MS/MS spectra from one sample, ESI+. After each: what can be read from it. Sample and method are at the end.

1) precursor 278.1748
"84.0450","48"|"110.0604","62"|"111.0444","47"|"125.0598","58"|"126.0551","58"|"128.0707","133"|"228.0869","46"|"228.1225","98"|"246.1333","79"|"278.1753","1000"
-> Ion formula C16H24NO3+; adduct and structure open. Confidence 0.99. RT = 2.2 min.
Peak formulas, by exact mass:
  84.0450 C4H6NO+ (C12H18O2 lost)
  110.0604 C6H8NO+ (C10H16O2 lost)
  111.0444 C6H7O2+ (C10H17NO lost)
  125.0598 C7H9O2+ (C9H15NO lost)
  126.0551 C6H8NO2+ (C10H16O lost)
  128.0707 C6H10NO2+ (C10H14O lost)
  278.1753 C16H24NO3+ (precursor)

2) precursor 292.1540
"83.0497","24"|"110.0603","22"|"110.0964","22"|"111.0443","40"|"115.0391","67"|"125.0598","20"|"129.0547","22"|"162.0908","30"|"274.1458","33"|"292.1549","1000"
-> Ion formula C16H22NO4+; adduct and structure open. Confidence 0.99. RT = 2.3 min.
Peak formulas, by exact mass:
  83.0497 C5H7O+
  110.0603 C6H8NO+ (C10H14O3 lost)
  110.0964 C7H12N+ (C9H10O4 lost)
  111.0443 C6H7O2+ (C10H15NO2 lost)
  115.0391 C5H7O3+ (C11H15NO lost)
  125.0598 C7H9O2+ (C9H13NO2 lost)
  129.0547 C6H9O3+ (C10H13NO lost)
  162.0908 C10H12NO+ (C6H10O3 lost)
  292.1549 C16H22NO4+ (precursor)

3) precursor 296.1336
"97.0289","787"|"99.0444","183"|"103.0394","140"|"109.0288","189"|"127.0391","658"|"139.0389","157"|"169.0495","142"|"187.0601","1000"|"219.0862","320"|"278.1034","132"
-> C11H22NO8+; most likely C11H18O8 as [M+NH4]+. No structure assigned. Confidence 0.98. RT = 2.3 min.
Peak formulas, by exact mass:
  97.0289 C5H5O2+ (C6H17NO6 lost)
  99.0444 C5H7O2+ (C6H15NO6 lost)
  103.0394 C4H7O3+ (C7H15NO5 lost)
  109.0288 C6H5O2+ (C5H17NO6 lost)
  127.0391 C6H7O3+ (C5H15NO5 lost)
  139.0389 C7H7O3+ (C4H15NO5 lost)
  169.0495 C8H9O4+ (C3H13NO4 lost)
  187.0601 C8H11O5+ (C3H11NO3 lost)
  219.0862 C9H15O6+ (C2H7NO2 lost)

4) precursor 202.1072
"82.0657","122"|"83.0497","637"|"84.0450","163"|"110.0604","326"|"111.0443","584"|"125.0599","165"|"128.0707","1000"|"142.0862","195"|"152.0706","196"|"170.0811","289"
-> Ion formula C9H16NO4+; adduct and structure open. Possibly formed in the source. Confidence 1.00. RT = 2.3 min.
Peak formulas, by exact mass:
  82.0657 C5H8N+ (C4H8O4 lost)
  83.0497 C5H7O+ (C4H9NO3 lost)
  84.0450 C4H6NO+ (C5H10O3 lost)
  110.0604 C6H8NO+ (C3H8O3 lost)
  111.0443 C6H7O2+ (C3H9NO2 lost)
  125.0599 C7H9O2+ (C2H7NO2 lost)
  128.0707 C6H10NO2+ (C3H6O2 lost)
  142.0862 C7H12NO2+ (C2H4O2 lost)
  152.0706 C8H10NO2+ (CH6O2 lost)
  170.0811 C8H12NO3+ (CH4O lost)

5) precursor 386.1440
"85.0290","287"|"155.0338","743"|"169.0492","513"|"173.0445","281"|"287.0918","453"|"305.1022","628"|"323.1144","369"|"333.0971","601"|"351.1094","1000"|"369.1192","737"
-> C17H24NO9+; most likely C17H20O9 as [M+NH4]+. No structure assigned. Confidence 0.94. RT = 2.4 min.
Peak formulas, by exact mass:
  85.0290 C4H5O2+
  155.0338 C7H7O4+
  169.0492 C8H9O4+
  173.0445 C7H9O5+
  287.0918 C16H15O5+ (CH9NO4 lost)
  305.1022 C16H17O6+ (CH7NO3 lost)
  323.1144 C16H19O7+ (CH5NO2 lost)
  333.0971 C17H17O7+ (2 H2O + NH3 lost)
  351.1094 C17H19O8+ (H2O + NH3 lost)
  369.1192 C17H21O9+ (NH3 lost)

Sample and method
Source given for the study: environmental samples
Mass spectrometer: Q Exactive
Setting: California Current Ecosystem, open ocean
Material: seawater dissolved organic matter
Extract: solid-phase extraction, PPL cartridge
Dataset: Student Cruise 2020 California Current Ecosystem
